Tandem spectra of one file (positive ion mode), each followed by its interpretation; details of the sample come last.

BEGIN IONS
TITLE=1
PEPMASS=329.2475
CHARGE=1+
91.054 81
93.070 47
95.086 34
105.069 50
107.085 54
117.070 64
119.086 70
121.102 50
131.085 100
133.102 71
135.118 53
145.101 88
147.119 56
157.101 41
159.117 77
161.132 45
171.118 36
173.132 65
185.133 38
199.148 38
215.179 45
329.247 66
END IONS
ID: Composition C22H33O2+; not identified further. RT = 468 s.
Peaks:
329.247: C22H33O2+ (precursor)
215.179: C16H23+
199.148: C15H19+
185.133: C14H17+
173.132: C13H17+
161.132: C12H17+
159.117: C12H15+
157.101: C12H13+
145.101: C11H13+
135.118: C10H15+
133.102: C10H13+
131.085: C10H11+
119.086: C9H11+
117.070: C9H9+
107.085: C8H11+
105.069: C8H9+
95.086: C7H11+
93.070: C7H9+
91.054: C7H7+

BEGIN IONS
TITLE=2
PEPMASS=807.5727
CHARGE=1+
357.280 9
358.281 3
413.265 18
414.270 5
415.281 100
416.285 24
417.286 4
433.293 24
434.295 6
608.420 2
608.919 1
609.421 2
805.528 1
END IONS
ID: Composition C48H80NaO8+; not identified further. RT = 358 s.
Peaks:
415.281: C24H40NaO4+
413.265: C24H38NaO4+
357.280: C24H37O2+

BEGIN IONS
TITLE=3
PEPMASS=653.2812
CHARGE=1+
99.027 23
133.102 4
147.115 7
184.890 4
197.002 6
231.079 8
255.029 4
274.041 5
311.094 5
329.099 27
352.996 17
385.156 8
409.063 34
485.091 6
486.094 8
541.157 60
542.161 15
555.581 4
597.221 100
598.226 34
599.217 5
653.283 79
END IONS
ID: C36H40F3N2O6+ fits the precursor and fragments; [M+H]+ of C36H39F3N2O6. Structure not assigned. RT = 520 s.
Peaks:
653.283: C36H40F3N2O6+ (precursor)
597.221: C32H32F3N2O6+ loss of C4H8
541.157: C28H24F3N2O6+
329.099: C16H16F3O4+
231.079: C6H13F2N2O5+

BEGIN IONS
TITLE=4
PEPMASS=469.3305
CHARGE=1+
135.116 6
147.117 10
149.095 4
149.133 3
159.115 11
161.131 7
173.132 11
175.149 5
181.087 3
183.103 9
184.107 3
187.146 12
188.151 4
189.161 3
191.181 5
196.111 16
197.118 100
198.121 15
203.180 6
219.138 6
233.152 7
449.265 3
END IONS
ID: Composition C30H45O4+; not identified further. Another ion of the same compound would help confirm this. RT = 343 s.
Peaks:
219.138: C14H19O2+
197.118: C11H17O3+
173.132: C13H17+
161.131: C12H17+
147.117: C11H15+
135.116: C10H15+

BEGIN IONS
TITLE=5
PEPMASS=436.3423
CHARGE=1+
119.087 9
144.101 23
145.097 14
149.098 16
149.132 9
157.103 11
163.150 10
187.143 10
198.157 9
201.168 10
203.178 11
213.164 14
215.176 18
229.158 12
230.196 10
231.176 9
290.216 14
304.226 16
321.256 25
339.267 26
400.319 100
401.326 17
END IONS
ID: Composition C26H46NO4+; not identified further. RT = 321 s.
Peaks:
401.326: C26H43NO2+•
400.319: C26H42NO2+ loss of 2 H2O
339.267: C24H35O+ loss of C2H11NO3
321.256: C24H33+
304.226: C19H30NO2+
229.158: C16H21O+
203.178: C15H23+
149.132: C11H17+
144.101: C7H14NO2+
Structure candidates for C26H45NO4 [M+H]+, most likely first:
CON(C)C(=O)CCC(C)C1CCC2C3CC(O)C4CC(O)CCC4(C)C3CCC12C, p=5%
N-(3,12-Dihydroxycholan-24-yl)glycine, CC(CCCNCC(=O)O)C1CCC2C3CCC4CC(O)CCC4(C)C3CC(O)C12C, p=5%
none of these, p=90%

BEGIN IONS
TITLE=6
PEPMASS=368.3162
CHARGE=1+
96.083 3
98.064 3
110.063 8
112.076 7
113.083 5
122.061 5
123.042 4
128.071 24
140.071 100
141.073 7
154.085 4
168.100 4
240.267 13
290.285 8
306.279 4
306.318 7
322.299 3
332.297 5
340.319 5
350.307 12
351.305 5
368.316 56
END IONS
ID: Composition C22H42NO3+; not identified further. RT = 505 s.
Peaks:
368.316: C22H42NO3+ (precursor)
340.319: C21H42NO2+ loss of CO
290.285: C20H36N+ loss of C2H6O3
240.267: C16H34N+
140.071: C7H10NO2+
128.071: C6H10NO2+
122.061: C7H8NO+
112.076: C6H10NO+

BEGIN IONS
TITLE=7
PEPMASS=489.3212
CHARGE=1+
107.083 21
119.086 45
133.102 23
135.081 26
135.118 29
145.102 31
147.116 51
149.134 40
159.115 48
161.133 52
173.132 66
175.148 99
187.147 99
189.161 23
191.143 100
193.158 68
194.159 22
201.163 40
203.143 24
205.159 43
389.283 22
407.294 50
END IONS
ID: Likely formula C29H44O6 ([M+H]+, ion C29H45O6+). RT = 301 s.
Peaks:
407.294: C28H39O2+ loss of CH6O4
389.283: C28H37O+
205.159: C14H21O+
203.143: C14H19O+
201.163: C15H21+
193.158: C13H21O+
191.143: C13H19O+
187.147: C14H19+
175.148: C13H19+
173.132: C13H17+
161.133: C12H17+
147.116: C11H15+
135.081: C9H11O+
133.102: C10H13+
119.086: C9H11+
Structure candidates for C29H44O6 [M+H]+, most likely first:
CC1(C)CCC2(C(=O)O)CCC3=C(CCC4C3(C)CCC3C4(C)CC(O)C(O)C3(C)C(=O)O)C2C1, p=15%
none of these, p=85%

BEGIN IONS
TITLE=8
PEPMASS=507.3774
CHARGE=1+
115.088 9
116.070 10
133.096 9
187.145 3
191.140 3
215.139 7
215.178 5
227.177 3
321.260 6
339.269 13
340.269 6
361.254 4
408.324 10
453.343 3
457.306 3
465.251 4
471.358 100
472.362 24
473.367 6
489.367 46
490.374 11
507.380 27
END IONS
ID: Likely formula C29H50N2O5 ([M+H]+, ion C29H51N2O5+). Likely class: Steroids and steroid derivatives. RT = 288 s.
Peaks:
507.380: C29H51N2O5+ (precursor)
490.374: C29H50N2O4+•
489.367: C29H49N2O4+ loss of H2O
471.358: C29H47N2O3+ loss of 2 H2O
408.324: C28H42NO+ loss of CH9NO4
215.139: C10H19N2O3+
133.096: C5H13N2O2+
116.070: C5H10NO2+
Structure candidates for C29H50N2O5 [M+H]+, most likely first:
CC(CCC(=O)NCCCC(N)C(=O)O)C1CCC2C3CC(O)C4CC(O)CCC4(C)C3CCC12C (in silico), p=5%
Ornithine-DCA, CC(CCC(=O)NC(CCCN)C(=O)O)C1CCC2C3CCC4CC(O)CCC4(C)C3CC(O)C12C (in silico), p=3%
CC(CCC(=O)NCCCC(N)C(=O)O)C1CCC2C3CCC4CC(O)CCC4(C)C3CC(O)C12C (in silico), p=3%
none of these, p=89%

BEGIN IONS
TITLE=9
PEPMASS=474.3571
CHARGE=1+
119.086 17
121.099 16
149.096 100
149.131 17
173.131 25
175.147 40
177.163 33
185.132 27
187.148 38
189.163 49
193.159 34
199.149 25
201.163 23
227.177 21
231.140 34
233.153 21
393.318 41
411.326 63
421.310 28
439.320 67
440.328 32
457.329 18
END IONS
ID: Likely formula C29H44O4 ([M+NH4]+, ion C29H48NO4+). RT = 383 s.
Peaks:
457.329: C29H45O4+ loss of NH3
440.328: C29H44O3+•
439.320: C29H43O3+ loss of H2O + NH3
421.310: C29H41O2+ loss of 2 H2O + NH3
411.326: C28H43O2+ loss of CH5NO2
233.153: C15H21O2+
201.163: C15H21+
193.159: C13H21O+
189.163: C14H21+
187.148: C14H19+
185.132: C14H17+
177.163: C13H21+
173.131: C13H17+
149.096: C10H13O+
119.086: C9H11+
Structure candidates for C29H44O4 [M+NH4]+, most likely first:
CC(C)=CCCC1=C2C(CC3(C)C2CC(O)C2C4(C)CCC(O)C(C)C4CCC23C)OC1=O, p=6%
30-Norhederagenin, C=C1CCC2(C(=O)O)CCC3(C)C(=CCC4C5(C)CCC(O)C(C)(CO)C5CCC43C)C2C1, p=3%
CC1CCCC2(C(=O)O)CCC3(C)C(=CCC4C5(C)CC(=O)C(O)C(C)(C)C5CCC43C)C12, p=3%
none of these, p=88%

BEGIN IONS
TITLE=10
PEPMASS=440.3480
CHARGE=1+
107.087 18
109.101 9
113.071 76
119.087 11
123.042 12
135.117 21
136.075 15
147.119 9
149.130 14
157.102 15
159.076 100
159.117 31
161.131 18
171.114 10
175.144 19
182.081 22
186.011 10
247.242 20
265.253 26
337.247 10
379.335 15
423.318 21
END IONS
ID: Likely formula C24H45N3O4 ([M+H]+, ion C24H46N3O4+). RT = 418 s.
Peaks:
337.247: C19H33N2O3+
265.253: C18H33O+
247.242: C18H31+
182.081: C9H12NO3+
175.144: C8H19N2O2+
159.117: C12H15+
159.076: C6H11N2O3+
136.075: C8H10NO+
135.117: C10H15+
123.042: C5H5N3O+•
113.071: C5H9N2O+
109.101: C8H13+

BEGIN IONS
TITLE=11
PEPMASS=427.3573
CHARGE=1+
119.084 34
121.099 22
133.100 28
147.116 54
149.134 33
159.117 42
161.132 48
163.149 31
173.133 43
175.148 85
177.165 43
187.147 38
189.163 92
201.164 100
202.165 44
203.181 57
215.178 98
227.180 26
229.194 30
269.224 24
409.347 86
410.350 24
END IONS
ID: Composition C29H47O2+; not identified further. RT = 489 s.
Peaks:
409.347: C29H45O+ loss of H2O
229.194: C17H25+
227.180: C17H23+
215.178: C16H23+
201.164: C15H21+
189.163: C14H21+
187.147: C14H19+
175.148: C13H19+
173.133: C13H17+
161.132: C12H17+
159.117: C12H15+
147.116: C11H15+
119.084: C9H11+

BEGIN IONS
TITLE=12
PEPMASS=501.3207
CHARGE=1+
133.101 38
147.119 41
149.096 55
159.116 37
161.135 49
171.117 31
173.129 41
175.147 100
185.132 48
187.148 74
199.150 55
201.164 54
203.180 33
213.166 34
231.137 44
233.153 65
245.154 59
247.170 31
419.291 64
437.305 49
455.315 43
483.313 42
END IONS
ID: Composition C30H45O6+; not identified further. RT = 338 s.
Peaks:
455.315: C29H43O4+ loss of CH2O2
437.305: C29H41O3+ loss of CH2O2 + H2O
245.154: C16H21O2+
233.153: C15H21O2+
231.137: C15H19O2+
203.180: C15H23+
201.164: C15H21+
187.148: C14H19+
185.132: C14H17+
175.147: C13H19+
171.117: C13H15+
159.116: C12H15+
149.096: C10H13O+
133.101: C10H13+

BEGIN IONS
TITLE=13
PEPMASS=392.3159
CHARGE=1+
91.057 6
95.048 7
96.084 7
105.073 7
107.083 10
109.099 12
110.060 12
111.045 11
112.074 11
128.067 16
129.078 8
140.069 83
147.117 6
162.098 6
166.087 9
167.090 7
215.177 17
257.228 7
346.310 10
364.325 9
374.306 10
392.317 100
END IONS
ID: Composition C24H42NO3+; not identified further. RT = 486 s.
Peaks:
392.317: C24H42NO3+ (precursor)
374.306: C24H40NO2+ loss of H2O
346.310: C23H40NO+ loss of CH2O2
147.117: C11H15+
140.069: C7H10NO2+
110.060: C6H8NO+
95.048: C6H7O+

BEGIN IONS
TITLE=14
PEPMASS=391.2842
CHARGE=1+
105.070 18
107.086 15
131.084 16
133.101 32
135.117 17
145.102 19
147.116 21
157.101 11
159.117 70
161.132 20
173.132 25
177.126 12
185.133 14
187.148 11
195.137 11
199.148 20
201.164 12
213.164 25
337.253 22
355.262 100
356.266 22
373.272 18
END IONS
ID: Composition C24H39O4+; not identified further. RT = 299 s.
Peaks:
373.272: C24H37O3+ loss of H2O
355.262: C24H35O2+ loss of 2 H2O
337.253: C24H33O+ loss of 3 H2O
213.164: C16H21+
201.164: C15H21+
199.148: C15H19+
195.137: C12H19O2+
187.148: C14H19+
177.126: C12H17O+
173.132: C13H17+
161.132: C12H17+
159.117: C12H15+
157.101: C12H13+
147.116: C11H15+
145.102: C11H13+
135.117: C10H15+
133.101: C10H13+
131.084: C10H11+
107.086: C8H11+
105.070: C8H9+

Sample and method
Source: Mus musculus
Instrument: impact
Extract: methanol-water (1:1)
Health: healthy
Method: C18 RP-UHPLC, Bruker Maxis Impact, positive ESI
Material: caecum tissue
Data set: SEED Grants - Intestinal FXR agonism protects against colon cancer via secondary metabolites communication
Keywords: SEED Grants, Mouse, GNPS, Metabolomics
Repository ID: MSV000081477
